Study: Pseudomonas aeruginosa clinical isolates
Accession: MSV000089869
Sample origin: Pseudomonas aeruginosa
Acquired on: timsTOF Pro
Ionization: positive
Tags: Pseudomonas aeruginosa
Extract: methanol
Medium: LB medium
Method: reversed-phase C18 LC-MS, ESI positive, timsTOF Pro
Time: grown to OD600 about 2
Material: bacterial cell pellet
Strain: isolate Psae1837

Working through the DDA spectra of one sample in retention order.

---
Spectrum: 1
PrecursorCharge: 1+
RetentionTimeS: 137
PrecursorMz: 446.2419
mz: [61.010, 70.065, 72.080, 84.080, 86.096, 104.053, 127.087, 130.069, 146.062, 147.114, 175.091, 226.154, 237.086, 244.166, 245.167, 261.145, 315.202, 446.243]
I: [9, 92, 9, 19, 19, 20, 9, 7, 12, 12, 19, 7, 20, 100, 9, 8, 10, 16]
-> Likely formula C19H35N5O5S ([M+H]+, ion C19H36N5O5S+). Likely class: Polypeptides.
Structure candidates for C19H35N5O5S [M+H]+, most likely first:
- CSCCC(N)C(=O)NC(C)C(=O)N1CCCC1C(=O)NC(CCCCN)C(=O)O (in silico) (0.13)
- not listed (0.87)
Peak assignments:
- 61.010: C2H5S+
- 70.065: C4H8N+
- 72.080: C4H10N+
- 86.096: C5H12N+
- 104.053: C4H10NS+
- 127.087: C6H11N2O+
- 130.069: C6H12NS+
- 226.154: C11H20N3O2+
- 244.166: C11H22N3O3+
- 261.145: C11H21N2O5+ (C8H15N3S lost)
- 446.243: C19H36N5O5S+ precursor

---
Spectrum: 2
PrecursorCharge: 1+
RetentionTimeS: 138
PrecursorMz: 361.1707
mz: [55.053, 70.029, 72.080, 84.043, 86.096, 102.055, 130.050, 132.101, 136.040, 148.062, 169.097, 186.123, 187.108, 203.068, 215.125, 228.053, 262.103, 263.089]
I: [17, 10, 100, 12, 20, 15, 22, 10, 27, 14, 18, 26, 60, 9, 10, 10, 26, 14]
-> Likely formula C14H24N4O7 ([M+H]+, ion C14H25N4O7+). Likely class: Polypeptides.
Structure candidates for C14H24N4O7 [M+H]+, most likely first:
- Val-Asn-Glu, CC(C)C(N)C(=O)NC(CC(N)=O)C(=O)NC(CCC(=O)O)C(=O)O (0.49)
- not listed (0.51)
Peak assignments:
- 70.029: C3H4NO+
- 72.080: C4H10N+
- 86.096: C5H12N+
- 102.055: C4H8NO2+
- 130.050: C5H8NO3+
- 132.101: C6H14NO2+
- 136.040: C7H6NO2+
- 169.097: C8H13N2O2+ (C6H12N2O5 lost)
- 186.123: C8H16N3O2+ (C6H9NO5 lost)
- 187.108: C8H15N2O3+ (C6H10N2O4 lost)

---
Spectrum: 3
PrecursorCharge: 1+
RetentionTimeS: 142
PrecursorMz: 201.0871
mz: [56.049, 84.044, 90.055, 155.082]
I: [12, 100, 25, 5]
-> The ion is C8H13N2O4+. Likely class: Carboxylic acids and derivatives.
Structure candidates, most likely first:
- 2-[[(2S)-5-oxopyrrolidine-2-carbonyl]amino]propanoic acid, CC(NC(=O)C1CCC(=O)N1)C(=O)O as [M+H]+ (0.39)
- r-glutamyl alanine, CC(NC(=O)C(N)CCC(=O)O)C(=O)O as [M+H-H2O]+ (0.10)
- not listed (0.51)
Peak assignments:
- 56.049: C3H6N+ (C5H7NO4 lost)
- 84.044: C4H6NO+ (C4H7NO3 lost)
- 90.055: C3H8NO2+ (C5H5NO2 lost)
- 155.082: C7H11N2O2+ (CH2O2 lost)

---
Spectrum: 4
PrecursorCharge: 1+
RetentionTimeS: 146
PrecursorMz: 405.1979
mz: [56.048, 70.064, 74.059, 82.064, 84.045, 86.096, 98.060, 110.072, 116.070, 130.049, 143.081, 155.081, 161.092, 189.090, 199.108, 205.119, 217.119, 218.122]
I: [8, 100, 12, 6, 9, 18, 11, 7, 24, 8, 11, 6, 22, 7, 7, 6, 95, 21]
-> Likely formula C16H28N4O8 ([M+H]+, ion C16H29N4O8+). Likely class: Polypeptides.
Structure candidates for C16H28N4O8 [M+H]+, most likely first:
- CC(O)C(NC(=O)C1CCCN1C(=O)C(NC(=O)C(N)CO)C(C)O)C(=O)O (in silico) (0.18)
- not listed (0.82)
Peak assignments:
- 70.064: C4H8N+
- 84.045: C4H6NO+
- 86.096: C5H12N+
- 98.060: C5H8NO+
- 110.072: C5H8N3+
- 116.070: C5H10NO2+
- 130.049: C5H8NO3+
- 143.081: C6H11N2O2+
- 155.081: C7H11N2O2+
- 161.092: C6H13N2O3+
- 189.090: C12H13O2+
- 199.108: C9H15N2O3+
- 205.119: C8H17N2O4+
- 217.119: C9H17N2O4+ (C7H12N2O4 lost)

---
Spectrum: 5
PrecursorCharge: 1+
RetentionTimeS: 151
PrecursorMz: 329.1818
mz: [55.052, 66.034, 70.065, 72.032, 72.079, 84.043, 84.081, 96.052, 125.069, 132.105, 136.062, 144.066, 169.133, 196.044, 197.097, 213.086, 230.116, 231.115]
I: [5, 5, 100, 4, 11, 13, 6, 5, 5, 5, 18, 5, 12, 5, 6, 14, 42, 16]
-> Likely formula C14H24N4O5 ([M+H]+, ion C14H25N4O5+).
Structure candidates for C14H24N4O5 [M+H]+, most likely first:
- Val-Pro-Asn, CC(C)C(N)C(=O)N1CCCC1C(=O)NC(CC(N)=O)C(=O)O (0.59)
- not listed (0.41)
Peak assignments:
- 66.034: C4H4N+
- 70.065: C4H8N+
- 84.081: C5H10N+
- 144.066: C6H10NO3+ (C8H15N3O2 lost)
- 169.133: C9H17N2O+ (C5H8N2O4 lost)
